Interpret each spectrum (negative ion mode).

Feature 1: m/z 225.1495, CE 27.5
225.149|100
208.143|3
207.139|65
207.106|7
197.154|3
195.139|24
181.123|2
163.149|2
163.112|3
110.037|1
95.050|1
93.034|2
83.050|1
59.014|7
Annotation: Ion formula C13H21O3-; adduct and structure open. Class: Fatty Acyls.
Annotated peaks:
- 59.014 C2H3O2-
- 163.112 C11H15O- (loss of C2H6O2)
- 195.139 C12H19O2- (loss of CH2O)
- 197.154 C12H21O2- (loss of CO)
- 207.139 C13H19O2- (loss of H2O)
- 225.149 C13H21O3- (precursor)

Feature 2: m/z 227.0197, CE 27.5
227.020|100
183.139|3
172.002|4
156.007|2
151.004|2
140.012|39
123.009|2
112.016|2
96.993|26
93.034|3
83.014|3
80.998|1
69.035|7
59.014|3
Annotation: C9H7O7-; most likely C9H8O7 as [M-H]-. No structure assigned.
Annotated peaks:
- 59.014 C2H3O2-
- 83.014 C4H3O2-
- 93.034 C6H5O-
- 96.993 C4HO3-
- 140.012 C6H4O4-•
- 172.002 C6H4O6-•
- 227.020 C9H7O7- (precursor)
Candidates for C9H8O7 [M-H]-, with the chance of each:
- dimethyl 3-hydroxy-4-oxopyran-2,6-dicarboxylate, COC(=O)c1cc(=O)c(O)c(C(=O)OC)o1 0.21
- dimethyl 3-hydroxy-4-oxopyran-2,5-dicarboxylate, COC(=O)c1occ(C(=O)OC)c(=O)c1O 0.14
- COC(=O)C=C1OC(=O)C(OC=O)=C1OC 0.04
- not listed 0.61

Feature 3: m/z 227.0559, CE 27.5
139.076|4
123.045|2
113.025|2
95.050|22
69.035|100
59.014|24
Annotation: C10H11O6-; most likely C10H12O6 as [M-H]-. No structure assigned.
Annotated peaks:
- 59.014 C2H3O2-
- 69.035 C4H5O-
- 95.050 C6H7O-
Candidates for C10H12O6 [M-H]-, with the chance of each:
- C=CC1C(O)OC=C(C(=O)O)C1CC(=O)O (in silico) 0.09
- CC1OC=C(C(=O)O)C(CC(=O)O)C1C=O (in silico) 0.08
- not listed 0.83

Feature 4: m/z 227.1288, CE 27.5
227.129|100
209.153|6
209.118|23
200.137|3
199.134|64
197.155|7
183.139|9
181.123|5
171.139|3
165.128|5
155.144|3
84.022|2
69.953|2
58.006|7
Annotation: Ion formula C12H19O4-; adduct and structure open.
Annotated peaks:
- 155.144 C10H19O- (loss of C2O3)
- 165.128 C11H17O- (loss of CH2O3)
- 171.139 C10H19O2- (loss of C2O2)
- 181.123 C11H17O2- (loss of CH2O2)
- 183.139 C11H19O2- (loss of CO2)
- 199.134 C11H19O3- (loss of CO)
- 209.118 C12H17O3- (loss of H2O)
- 227.129 C12H19O4- (precursor)

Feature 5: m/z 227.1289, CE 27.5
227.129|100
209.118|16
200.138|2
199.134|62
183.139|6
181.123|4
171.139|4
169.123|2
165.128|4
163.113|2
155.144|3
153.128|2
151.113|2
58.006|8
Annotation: Ion formula C12H19O4-; adduct and structure open.
Annotated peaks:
- 155.144 C10H19O- (loss of C2O3)
- 165.128 C11H17O- (loss of CH2O3)
- 171.139 C10H19O2- (loss of C2O2)
- 181.123 C11H17O2- (loss of CH2O2)
- 183.139 C11H19O2- (loss of CO2)
- 199.134 C11H19O3- (loss of CO)
- 209.118 C12H17O3- (loss of H2O)
- 227.129 C12H19O4- (precursor)

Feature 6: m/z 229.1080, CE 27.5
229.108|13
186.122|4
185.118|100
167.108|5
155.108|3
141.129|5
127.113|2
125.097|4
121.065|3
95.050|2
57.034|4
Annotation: C11H17O5-; most likely C11H18O5 as [M-H]-. No structure assigned.
Annotated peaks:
- 57.034 C3H5O-
- 125.097 C8H13O-
- 141.129 C9H17O- (loss of C2O4)
- 167.108 C10H15O2- (loss of CH2O3)
- 185.118 C10H17O3- (loss of CO2)
- 229.108 C11H17O5- (precursor)

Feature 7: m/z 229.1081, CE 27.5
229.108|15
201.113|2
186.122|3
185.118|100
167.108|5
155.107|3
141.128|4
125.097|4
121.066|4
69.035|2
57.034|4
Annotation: C11H17O5-; most likely C11H18O5 as [M-H]-. No structure assigned.
Annotated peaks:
- 141.128 C9H17O- (loss of C2O4)
- 167.108 C10H15O2- (loss of CH2O3)
- 185.118 C10H17O3- (loss of CO2)
- 229.108 C11H17O5- (precursor)

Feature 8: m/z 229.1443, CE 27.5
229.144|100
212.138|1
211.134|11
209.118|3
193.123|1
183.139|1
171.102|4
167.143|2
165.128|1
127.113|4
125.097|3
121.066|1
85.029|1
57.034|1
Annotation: Ion formula C12H21O4-; adduct and structure open.
Annotated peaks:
- 57.034 C3H5O-
- 85.029 C4H5O2-
- 121.066 C8H9O-
- 125.097 C8H13O-
- 127.113 C8H15O-
- 165.128 C11H17O- (loss of CH2O2 + H2O)
- 167.143 C11H19O- (loss of CH2O3)
- 171.102 C9H15O3- (loss of C3H6O)
- 183.139 C11H19O2- (loss of CH2O2)
- 193.123 C12H17O2- (loss of 2 H2O)
- 211.134 C12H19O3- (loss of H2O)
- 229.144 C12H21O4- (precursor)

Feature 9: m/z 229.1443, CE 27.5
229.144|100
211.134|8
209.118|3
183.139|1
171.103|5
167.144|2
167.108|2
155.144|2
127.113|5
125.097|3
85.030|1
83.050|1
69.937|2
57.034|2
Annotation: Ion formula C12H21O4-; adduct and structure open.
Annotated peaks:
- 57.034 C3H5O-
- 83.050 C5H7O-
- 85.030 C4H5O2-
- 125.097 C8H13O-
- 127.113 C8H15O-
- 155.144 C10H19O- (loss of C2H2O3)
- 167.108 C10H15O2- (loss of C2H6O2)
- 167.144 C11H19O- (loss of CH2O3)
- 171.103 C9H15O3- (loss of C3H6O)
- 183.139 C11H19O2- (loss of CH2O2)
- 211.134 C12H19O3- (loss of H2O)
- 229.144 C12H21O4- (precursor)

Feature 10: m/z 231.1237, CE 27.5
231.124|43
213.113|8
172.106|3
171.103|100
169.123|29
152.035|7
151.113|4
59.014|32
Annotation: Ion formula C11H19O5-; adduct and structure open. Class: Hydroxy acids and derivatives.
Annotated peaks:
- 59.014 C2H3O2-
- 169.123 C10H17O2- (loss of CH2O3)
- 171.103 C9H15O3- (loss of C2H4O2)
- 213.113 C11H17O4- (loss of H2O)
- 231.124 C11H19O5- (precursor)

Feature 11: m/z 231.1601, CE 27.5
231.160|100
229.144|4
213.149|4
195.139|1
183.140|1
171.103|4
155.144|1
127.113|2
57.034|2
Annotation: C12H23O4-; most likely C12H24O4 as [M-H]-. No structure assigned.
Annotated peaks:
- 57.034 C3H5O-
- 127.113 C8H15O-
- 155.144 C10H19O- (loss of C2H4O3)
- 171.103 C9H15O3- (loss of C3H8O)
- 183.140 C11H19O2- (loss of CH4O2)
- 195.139 C12H19O2- (loss of 2 H2O)
- 213.149 C12H21O3- (loss of H2O)
- 231.160 C12H23O4- (precursor)
Candidates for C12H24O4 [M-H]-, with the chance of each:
- 9,10-dihydroxydodecanoic acid, CCC(O)C(O)CCCCCCCC(=O)O 0.22
- O=C(O)CCCCCCCC(O)CCCO (in silico) 0.13
- 9,11-dihydroxydodecanoic acid, CC(O)CC(O)CCCCCCCC(=O)O 0.08
- not listed 0.57

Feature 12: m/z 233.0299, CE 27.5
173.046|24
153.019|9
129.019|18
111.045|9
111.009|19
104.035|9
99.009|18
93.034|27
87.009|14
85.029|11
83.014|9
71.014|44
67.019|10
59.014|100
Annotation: C8H9O8-; most likely C8H10O8 as [M-H]-. No structure assigned.
Annotated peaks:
- 59.014 C2H3O2-
- 67.019 C4H3O-
- 71.014 C3H3O2-
- 83.014 C4H3O2-
- 85.029 C4H5O2-
- 87.009 C3H3O3-
- 93.034 C6H5O-
- 99.009 C4H3O3-
- 111.009 C5H3O3-
- 111.045 C6H7O2-
- 129.019 C5H5O4-
- 153.019 C7H5O4- (loss of CH4O4)

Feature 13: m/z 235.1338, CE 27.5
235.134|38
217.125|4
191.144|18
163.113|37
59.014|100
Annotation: Ion formula C14H19O3-; adduct and structure open.
Annotated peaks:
- 59.014 C2H3O2-
- 163.113 C11H15O- (loss of C3H4O2)
- 191.144 C13H19O- (loss of CO2)
- 235.134 C14H19O3- (precursor)

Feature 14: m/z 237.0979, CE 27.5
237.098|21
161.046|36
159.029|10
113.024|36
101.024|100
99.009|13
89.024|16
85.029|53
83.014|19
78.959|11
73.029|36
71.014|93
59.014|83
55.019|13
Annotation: Ion formula C9H17O7-; adduct and structure open. Class: Organooxygen compounds.
Annotated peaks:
- 55.019 C3H3O-
- 59.014 C2H3O2-
- 71.014 C3H3O2-
- 73.029 C3H5O2-
- 83.014 C4H3O2-
- 85.029 C4H5O2-
- 89.024 C3H5O3-
- 99.009 C4H3O3-
- 101.024 C4H5O3-
- 113.024 C5H5O3-
- 159.029 C6H7O5- (loss of C3H10O2)
- 161.046 C6H9O5- (loss of C3H8O2)
- 237.098 C9H17O7- (precursor)

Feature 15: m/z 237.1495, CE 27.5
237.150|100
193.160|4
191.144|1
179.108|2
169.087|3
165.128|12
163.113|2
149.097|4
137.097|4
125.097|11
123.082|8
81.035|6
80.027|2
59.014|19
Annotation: Ion formula C14H21O3-; adduct and structure open.
Annotated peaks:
- 59.014 C2H3O2-
- 80.027 C5H4O-•
- 81.035 C5H5O-
- 123.082 C8H11O-
- 125.097 C8H13O-
- 137.097 C9H13O-
- 149.097 C10H13O- (loss of C4H8O2)
- 163.113 C11H15O- (loss of C3H6O2)
- 165.128 C11H17O- (loss of C3H4O2)
- 169.087 C9H13O3- (loss of C5H8)
- 179.108 C11H15O2- (loss of C3H6O)
- 191.144 C13H19O- (loss of CH2O2)
- 193.160 C13H21O- (loss of CO2)
- 237.150 C14H21O3- (precursor)

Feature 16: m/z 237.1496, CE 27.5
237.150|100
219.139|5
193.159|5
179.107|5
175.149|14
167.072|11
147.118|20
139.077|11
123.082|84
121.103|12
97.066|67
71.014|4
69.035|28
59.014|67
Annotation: Ion formula C14H21O3-; adduct and structure open. Class: Fatty Acyls.
Annotated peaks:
- 59.014 C2H3O2-
- 69.035 C4H5O-
- 71.014 C3H3O2-
- 97.066 C6H9O-
- 121.103 C9H13-
- 123.082 C8H11O-
- 139.077 C8H11O2- (loss of C6H10O)
- 147.118 C11H15- (loss of C3H6O3)
- 167.072 C9H11O3- (loss of C5H10)
- 175.149 C13H19- (loss of CH2O3)
- 179.107 C11H15O2- (loss of C3H6O)
- 193.159 C13H21O- (loss of CO2)
- 219.139 C14H19O2- (loss of H2O)
- 237.150 C14H21O3- (precursor)

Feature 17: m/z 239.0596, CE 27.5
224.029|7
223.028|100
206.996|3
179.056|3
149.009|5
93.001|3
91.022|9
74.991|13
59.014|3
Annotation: Formula only (level 4): C8H16O6S, [M-H]-.
Annotated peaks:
- 74.991 C2H3OS-
- 91.022 C3H7OS-
- 149.009 C4H5O6- (loss of C4H10S)
- 223.028 C7H11O6S- (loss of CH4)

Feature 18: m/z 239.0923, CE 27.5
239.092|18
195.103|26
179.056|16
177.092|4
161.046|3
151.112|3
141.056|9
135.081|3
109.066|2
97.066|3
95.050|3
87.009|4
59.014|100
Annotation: C12H15O5-; most likely C12H16O5 as [M-H]-. No structure assigned.
Annotated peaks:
- 59.014 C2H3O2-
- 141.056 C7H9O3- (loss of C5H6O2)
- 177.092 C11H13O2- (loss of CH2O3)
- 195.103 C11H15O3- (loss of CO2)
- 239.092 C12H15O5- (precursor)
Candidates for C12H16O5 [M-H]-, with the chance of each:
- O=C(O)CC=CCC1C(=O)CCC1CC(=O)O (in silico) 0.12
- 2-carboxyethyl-5-furanpentanoic acid, O=C(O)CCCCc1ccc(CCC(=O)O)o1 0.07
- O=C(O)CC1CCC2OC3CC2(CCC3=O)O1 0.07
- O=C(O)CC1CCC2OC3CC2(CC2OC23)O1 0.05
- 3-methyl-5-carboxypropyl-2-furanpropanoic acid, Cc1cc(CCCC(=O)O)oc1CCC(=O)O 0.03
- not listed 0.66

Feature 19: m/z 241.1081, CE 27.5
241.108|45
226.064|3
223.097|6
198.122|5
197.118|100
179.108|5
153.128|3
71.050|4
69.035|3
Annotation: C12H17O5-; most likely C12H18O5 as [M-H]-. No structure assigned.
Annotated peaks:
- 71.050 C4H7O-
- 179.108 C11H15O2- (loss of CH2O3)
- 197.118 C11H17O3- (loss of CO2)
- 223.097 C12H15O4- (loss of H2O)
- 241.108 C12H17O5- (precursor)

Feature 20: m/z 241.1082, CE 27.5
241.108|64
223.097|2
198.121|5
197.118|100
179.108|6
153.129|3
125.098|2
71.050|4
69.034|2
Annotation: C12H17O5-; most likely C12H18O5 as [M-H]-. No structure assigned.
Annotated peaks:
- 71.050 C4H7O-
- 179.108 C11H15O2- (loss of CH2O3)
- 197.118 C11H17O3- (loss of CO2)
- 241.108 C12H17O5- (precursor)

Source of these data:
Organism listed for the study: Nyssa sinensis
Acquired on: Q Exactive
Dataset: Reference metabolome of Nyssa sinensis, several tissues, redundant spectra removed
